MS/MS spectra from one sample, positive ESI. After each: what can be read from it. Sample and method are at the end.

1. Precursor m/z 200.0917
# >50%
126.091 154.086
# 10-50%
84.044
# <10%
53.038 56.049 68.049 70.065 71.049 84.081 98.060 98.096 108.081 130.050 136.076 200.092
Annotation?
The ion is C9H14NO4+. RT = 1.9 min.
Peaks: m/z 56.049 C3H6N+; m/z 70.065 C4H8N+; m/z 71.049 C4H7O+; m/z 84.044 C4H6NO+; m/z 108.081 C7H10N+; m/z 126.091 C7H12NO+; m/z 130.050 C5H8NO3+; m/z 154.086 C8H12NO2+; m/z 200.092 C9H14NO4+ (precursor)

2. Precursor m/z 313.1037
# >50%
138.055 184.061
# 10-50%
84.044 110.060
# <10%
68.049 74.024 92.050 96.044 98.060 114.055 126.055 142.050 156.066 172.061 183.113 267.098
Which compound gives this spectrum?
The ion is C13H17N2O7+. RT = 1.8 min.
Peaks: m/z 74.024 C2H4NO2+; m/z 84.044 C4H6NO+; m/z 110.060 C6H8NO+; m/z 114.055 C5H8NO2+; m/z 126.055 C6H8NO2+; m/z 138.055 C7H8NO2+; m/z 156.066 C7H10NO3+; m/z 172.061 C7H10NO4+; m/z 184.061 C8H10NO4+; m/z 267.098 C12H15N2O5+

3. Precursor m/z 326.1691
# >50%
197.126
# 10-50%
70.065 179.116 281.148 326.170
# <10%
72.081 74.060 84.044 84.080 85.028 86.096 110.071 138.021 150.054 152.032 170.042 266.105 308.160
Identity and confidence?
Likely formula C13H25N3O5 ([M+Na]+, ion C13H25N3NaO5+). Likely class: Carboxylic acids and derivatives. RT = 2.0 min.
Peaks: m/z 70.065 C4H8N+; m/z 84.044 C4H6NO+; m/z 110.071 C5H8N3+; m/z 152.032 C5H7NNaO3+; m/z 170.042 C5H9NNaO4+; m/z 179.116 C8H16N2NaO+; m/z 197.126 C8H18N2NaO2+; m/z 281.148 C12H22N2NaO4+; m/z 326.170 C13H25N3NaO5+ (precursor)

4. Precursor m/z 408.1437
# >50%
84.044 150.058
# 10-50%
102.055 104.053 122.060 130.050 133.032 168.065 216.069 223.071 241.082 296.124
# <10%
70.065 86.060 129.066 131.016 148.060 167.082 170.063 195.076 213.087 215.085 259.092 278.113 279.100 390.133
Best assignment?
Level 3: related to the [M+H]+ ion of gamma-Glutamylmethionine, CSCCC(NC(=O)CCC(N)C(=O)O)C(=O)O, with +C5H7NO3 (+129.0426 Da). Ion C15H26N3O8S+, neutral C15H25N3O8S. The link is tentative. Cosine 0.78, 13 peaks. RT = 1.9 min.
Peaks: m/z 84.044 C4H6NO+; m/z 86.060 C4H8NO+; m/z 102.055 C4H8NO2+; m/z 104.053 C4H10NS+; m/z 122.060 C7H8NO+; m/z 130.050 C5H8NO3+; m/z 131.016 C5H7O2S+; m/z 133.032 C5H9O2S+; m/z 150.058 C5H12NO2S+; m/z 168.065 C8H10NO3+; m/z 170.063 C8H12NOS+; m/z 213.087 C9H13N2O4+; m/z 216.069 C9H14NO3S+; m/z 259.092 C10H15N2O6+; m/z 279.100 C10H19N2O5S+; m/z 390.133 C15H24N3O7S+

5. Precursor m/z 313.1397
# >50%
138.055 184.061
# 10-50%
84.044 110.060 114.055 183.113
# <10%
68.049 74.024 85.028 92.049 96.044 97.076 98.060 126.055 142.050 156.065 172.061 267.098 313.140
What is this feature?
The ion is C14H21N2O6+. RT = 1.8 min.
Peaks: m/z 68.049 C4H6N+; m/z 74.024 C2H4NO2+; m/z 84.044 C4H6NO+; m/z 110.060 C6H8NO+; m/z 114.055 C5H8NO2+; m/z 126.055 C6H8NO2+; m/z 138.055 C7H8NO2+; m/z 156.065 C7H10NO3+; m/z 172.061 C7H10NO4+; m/z 183.113 C9H15N2O2+; m/z 184.061 C8H10NO4+; m/z 267.098 C12H15N2O5+; m/z 313.140 C14H21N2O6+ (precursor)

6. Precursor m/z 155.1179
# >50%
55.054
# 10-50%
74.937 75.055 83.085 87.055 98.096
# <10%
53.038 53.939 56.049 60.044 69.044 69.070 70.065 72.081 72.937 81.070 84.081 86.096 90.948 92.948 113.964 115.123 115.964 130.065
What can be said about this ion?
The ion is C8H15N2O+. RT = 1.9 min.
Peaks: m/z 55.054 C4H7+; m/z 56.049 C3H6N+; m/z 70.065 C4H8N+; m/z 75.055 C2H7N2O+; m/z 83.085 C6H11+; m/z 84.081 C5H10N+; m/z 86.096 C5H12N+; m/z 87.055 C3H7N2O+; m/z 98.096 C6H12N+

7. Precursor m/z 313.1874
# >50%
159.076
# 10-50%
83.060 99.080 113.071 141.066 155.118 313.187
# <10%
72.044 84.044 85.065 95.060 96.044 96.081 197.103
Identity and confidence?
Likely formula C14H24N4O4 ([M+H]+, ion C14H25N4O4+). Likely class: Carboxylic acids and derivatives. RT = 1.9 min.
Peaks: m/z 72.044 C3H6NO+; m/z 83.060 C4H7N2+; m/z 84.044 C4H6NO+; m/z 99.080 C6H11O+; m/z 113.071 C5H9N2O+; m/z 141.066 C6H9N2O2+; m/z 155.118 C8H15N2O+; m/z 159.076 C6H11N2O3+; m/z 197.103 C8H13N4O2+; m/z 313.187 C14H25N4O4+ (precursor)

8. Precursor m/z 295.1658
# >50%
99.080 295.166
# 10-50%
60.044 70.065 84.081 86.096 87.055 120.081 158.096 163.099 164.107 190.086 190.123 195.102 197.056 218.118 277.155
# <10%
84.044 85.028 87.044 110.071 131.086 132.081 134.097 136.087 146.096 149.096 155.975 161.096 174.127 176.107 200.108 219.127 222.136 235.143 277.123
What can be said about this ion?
Best ion formula, uncertain: C15H23N2O4+. RT = 1.9 min.
Peaks: m/z 60.044 C2H6NO+; m/z 70.065 C4H8N+; m/z 84.044 C4H6NO+; m/z 84.081 C5H10N+; m/z 85.028 C4H5O2+; m/z 86.096 C5H12N+; m/z 87.044 C4H7O2+; m/z 87.055 C3H7N2O+; m/z 99.080 C6H11O+; m/z 120.081 C8H10N+; m/z 131.086 C10H11+; m/z 132.081 C9H10N+; m/z 134.097 C9H12N+; m/z 146.096 C10H12N+; m/z 149.096 C10H13O+; m/z 158.096 C11H12N+; m/z 161.096 C11H13O+; m/z 163.099 C10H13NO+•; m/z 164.107 C10H14NO+; m/z 174.127 C12H16N+; m/z 176.107 C11H14NO+; m/z 190.086 C11H12NO2+; m/z 190.123 C12H16NO+; m/z 195.102 C11H15O3+; m/z 197.056 C8H9N2O4+; m/z 218.118 C13H16NO2+; m/z 235.143 C13H19N2O2+; m/z 277.155 C15H21N2O3+; m/z 295.166 C15H23N2O4+ (precursor)

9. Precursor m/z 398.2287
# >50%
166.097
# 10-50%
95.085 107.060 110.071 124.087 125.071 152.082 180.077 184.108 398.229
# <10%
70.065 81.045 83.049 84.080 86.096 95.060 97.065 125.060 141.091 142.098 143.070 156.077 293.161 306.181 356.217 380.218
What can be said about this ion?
Likely formula C19H31N3O6 ([M+H]+, ion C19H32N3O6+). RT = 2.0 min.
Peaks: m/z 81.045 C4H5N2+; m/z 95.085 C7H11+; m/z 97.065 C6H9O+; m/z 107.060 C6H7N2+; m/z 110.071 C5H8N3+; m/z 124.087 C6H10N3+; m/z 125.060 C7H9O2+; m/z 125.071 C6H9N2O+; m/z 141.091 C8H13O2+; m/z 142.098 C6H12N3O+; m/z 143.070 C7H11O3+; m/z 152.082 C7H10N3O+; m/z 166.097 C8H12N3O+; m/z 180.077 C8H10N3O2+; m/z 184.108 C8H14N3O2+; m/z 306.181 C16H24N3O3+; m/z 380.218 C19H30N3O5+; m/z 398.229 C19H32N3O6+ (precursor)

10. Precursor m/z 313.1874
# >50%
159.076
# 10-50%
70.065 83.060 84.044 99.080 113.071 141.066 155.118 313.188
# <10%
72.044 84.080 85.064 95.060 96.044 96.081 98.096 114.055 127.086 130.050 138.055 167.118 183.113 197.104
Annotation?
Likely formula C14H24N4O4 ([M+H]+, ion C14H25N4O4+). Likely class: Carboxylic acids and derivatives. RT = 2.0 min.
Peaks: m/z 70.065 C4H8N+; m/z 72.044 C3H6NO+; m/z 83.060 C4H7N2+; m/z 84.044 C4H6NO+; m/z 84.080 C5H10N+; m/z 99.080 C6H11O+; m/z 113.071 C5H9N2O+; m/z 138.055 C7H8NO2+; m/z 141.066 C6H9N2O2+; m/z 155.118 C8H15N2O+; m/z 159.076 C6H11N2O3+; m/z 197.104 C8H13N4O2+; m/z 313.188 C14H25N4O4+ (precursor)

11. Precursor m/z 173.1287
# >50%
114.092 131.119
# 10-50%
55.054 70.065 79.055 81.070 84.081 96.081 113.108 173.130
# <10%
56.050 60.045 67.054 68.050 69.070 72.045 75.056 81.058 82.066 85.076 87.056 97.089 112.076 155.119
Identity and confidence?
Likely formula C8H16N2O2 ([M+H]+, ion C8H17N2O2+). RT = 2.0 min.
Peaks: m/z 55.054 C4H7+; m/z 56.050 C3H6N+; m/z 60.045 C2H6NO+; m/z 68.050 C4H6N+; m/z 69.070 C5H9+; m/z 70.065 C4H8N+; m/z 79.055 C6H7+; m/z 81.070 C6H9+; m/z 82.066 C5H8N+; m/z 84.081 C5H10N+; m/z 87.056 C3H7N2O+; m/z 96.081 C6H10N+; m/z 113.108 C6H13N2+; m/z 114.092 C6H12NO+; m/z 131.119 C6H15N2O+; m/z 173.130 C8H17N2O2+ (precursor)

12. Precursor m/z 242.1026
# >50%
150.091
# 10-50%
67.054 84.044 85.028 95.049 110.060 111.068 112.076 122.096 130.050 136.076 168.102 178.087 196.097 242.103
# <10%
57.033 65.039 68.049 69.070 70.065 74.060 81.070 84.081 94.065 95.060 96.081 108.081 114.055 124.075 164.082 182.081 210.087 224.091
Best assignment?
The ion is C11H16NO5+. RT = 1.8 min.
Peaks: m/z 67.054 C5H7+; m/z 69.070 C5H9+; m/z 81.070 C6H9+; m/z 84.044 C4H6NO+; m/z 84.081 C5H10N+; m/z 85.028 C4H5O2+; m/z 94.065 C6H8N+; m/z 95.049 C6H7O+; m/z 108.081 C7H10N+; m/z 110.060 C6H8NO+; m/z 112.076 C6H10NO+; m/z 122.096 C8H12N+; m/z 130.050 C5H8NO3+; m/z 136.076 C8H10NO+; m/z 150.091 C9H12NO+; m/z 168.102 C9H14NO2+; m/z 178.087 C10H12NO2+; m/z 196.097 C10H14NO3+; m/z 242.103 C11H16NO5+ (precursor)

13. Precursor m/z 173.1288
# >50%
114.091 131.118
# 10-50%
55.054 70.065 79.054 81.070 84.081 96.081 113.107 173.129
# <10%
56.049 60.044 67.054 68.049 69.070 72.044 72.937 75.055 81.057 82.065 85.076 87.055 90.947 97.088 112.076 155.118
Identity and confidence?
Likely formula C8H16N2O2 ([M+H]+, ion C8H17N2O2+). RT = 1.8 min.
Peaks: m/z 55.054 C4H7+; m/z 56.049 C3H6N+; m/z 60.044 C2H6NO+; m/z 68.049 C4H6N+; m/z 69.070 C5H9+; m/z 70.065 C4H8N+; m/z 79.054 C6H7+; m/z 81.070 C6H9+; m/z 82.065 C5H8N+; m/z 84.081 C5H10N+; m/z 87.055 C3H7N2O+; m/z 96.081 C6H10N+; m/z 113.107 C6H13N2+; m/z 114.091 C6H12NO+; m/z 131.118 C6H15N2O+; m/z 155.118 C8H15N2O+; m/z 173.129 C8H17N2O2+ (precursor)

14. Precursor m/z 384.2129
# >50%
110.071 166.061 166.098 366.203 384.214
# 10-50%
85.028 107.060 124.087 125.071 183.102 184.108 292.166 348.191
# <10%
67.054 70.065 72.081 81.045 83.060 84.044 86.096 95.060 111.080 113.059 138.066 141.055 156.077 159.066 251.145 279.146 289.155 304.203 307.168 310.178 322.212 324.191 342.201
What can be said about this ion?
The ion is C18H30N3O6+. RT = 2.0 min.
Peaks: m/z 67.054 C5H7+; m/z 70.065 C4H8N+; m/z 72.081 C4H10N+; m/z 81.045 C4H5N2+; m/z 83.060 C4H7N2+; m/z 84.044 C4H6NO+; m/z 85.028 C4H5O2+; m/z 86.096 C5H12N+; m/z 95.060 C5H7N2+; m/z 107.060 C6H7N2+; m/z 110.071 C5H8N3+; m/z 111.080 C7H11O+; m/z 113.059 C6H9O2+; m/z 124.087 C6H10N3+; m/z 125.071 C6H9N2O+; m/z 138.066 C6H8N3O+; m/z 141.055 C7H9O3+; m/z 156.077 C6H10N3O2+; m/z 159.066 C7H11O4+; m/z 166.061 C7H8N3O2+; m/z 166.098 C8H12N3O+; m/z 183.102 C10H15O3+; m/z 184.108 C8H14N3O2+; m/z 289.155 C16H21N2O3+; m/z 322.212 C17H28N3O3+; m/z 324.191 C16H26N3O4+; m/z 342.201 C16H28N3O5+; m/z 348.191 C18H26N3O4+; m/z 366.203 C18H28N3O5+; m/z 384.214 C18H30N3O6+ (precursor)

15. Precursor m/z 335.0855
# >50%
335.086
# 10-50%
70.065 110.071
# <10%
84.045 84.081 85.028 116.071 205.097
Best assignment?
The ion is C13H16N2NaO7+. This ion alone may not settle the call. RT = 1.8 min.
Peaks: m/z 70.065 C4H8N+; m/z 84.045 C4H6NO+; m/z 84.081 C5H10N+; m/z 85.028 C4H5O2+; m/z 116.071 C5H10NO2+; m/z 205.097 C11H13N2O2+; m/z 335.086 C13H16N2NaO7+ (precursor)

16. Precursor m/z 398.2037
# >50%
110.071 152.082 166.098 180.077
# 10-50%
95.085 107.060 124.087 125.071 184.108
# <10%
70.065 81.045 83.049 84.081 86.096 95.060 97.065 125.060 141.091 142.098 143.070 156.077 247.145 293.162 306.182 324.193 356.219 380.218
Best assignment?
Likely formula C17H27N5O6 ([M+H]+, ion C17H28N5O6+). Likely class: Polypeptides. RT = 2.0 min.
Peaks: m/z 81.045 C4H5N2+; m/z 95.085 C7H11+; m/z 97.065 C6H9O+; m/z 107.060 C6H7N2+; m/z 110.071 C5H8N3+; m/z 124.087 C6H10N3+; m/z 125.060 C7H9O2+; m/z 125.071 C6H9N2O+; m/z 141.091 C8H13O2+; m/z 142.098 C6H12N3O+; m/z 152.082 C7H10N3O+; m/z 166.098 C8H12N3O+; m/z 180.077 C8H10N3O2+; m/z 184.108 C8H14N3O2+; m/z 306.182 C16H24N3O3+
Ranked candidates for C17H27N5O6 [M+H]+: CC(=O)NC(Cc1cnc[nH]1)C(=O)NC(CC(C)C)C(=O)NC(CO)C(=O)O (in silico), p=8%; CCC(C)C(NC(=O)C(Cc1cnc[nH]1)NC(C)=O)C(=O)NC(CO)C(=O)O (in silico), p=4%; something else, p=88%

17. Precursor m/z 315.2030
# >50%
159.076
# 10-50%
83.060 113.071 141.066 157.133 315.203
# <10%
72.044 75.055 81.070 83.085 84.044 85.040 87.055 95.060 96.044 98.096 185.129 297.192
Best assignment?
The ion is C14H27N4O4+. RT = 2.1 min.
Peaks: m/z 72.044 C3H6NO+; m/z 75.055 C2H7N2O+; m/z 83.060 C4H7N2+; m/z 84.044 C4H6NO+; m/z 85.040 C3H5N2O+; m/z 87.055 C3H7N2O+; m/z 98.096 C6H12N+; m/z 113.071 C5H9N2O+; m/z 141.066 C6H9N2O2+; m/z 157.133 C8H17N2O+; m/z 159.076 C6H11N2O3+; m/z 315.203 C14H27N4O4+ (precursor)

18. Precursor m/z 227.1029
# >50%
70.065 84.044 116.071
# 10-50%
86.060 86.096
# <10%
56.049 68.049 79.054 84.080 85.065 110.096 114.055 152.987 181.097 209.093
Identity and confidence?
C10H14N2O4, seen as [M+H]+. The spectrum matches PyroGlu-Pro, O=C1CCC(C(=O)N2CCCC2C(=O)O)N1 (MSI level 2). No standard was run, so an isomer is possible. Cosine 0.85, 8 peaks. RT = 1.8 min.
Peaks: m/z 56.049 C3H6N+; m/z 70.065 C4H8N+ pyrrolinium (proline/pyrrolidine immonium); m/z 84.044 C4H6NO+ from *C1CCC(=O)N1; m/z 84.080 C5H10N+; m/z 116.071 C5H10NO2+; m/z 181.097 C9H13N2O2+; m/z 209.093 C10H13N2O3+

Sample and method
Organism or sample type: Amycolatopsis japonicum
Acquired on: Orbitrap ID-X
Preparation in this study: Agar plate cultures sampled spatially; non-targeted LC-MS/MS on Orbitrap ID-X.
Sample: setting: agar plate
Title: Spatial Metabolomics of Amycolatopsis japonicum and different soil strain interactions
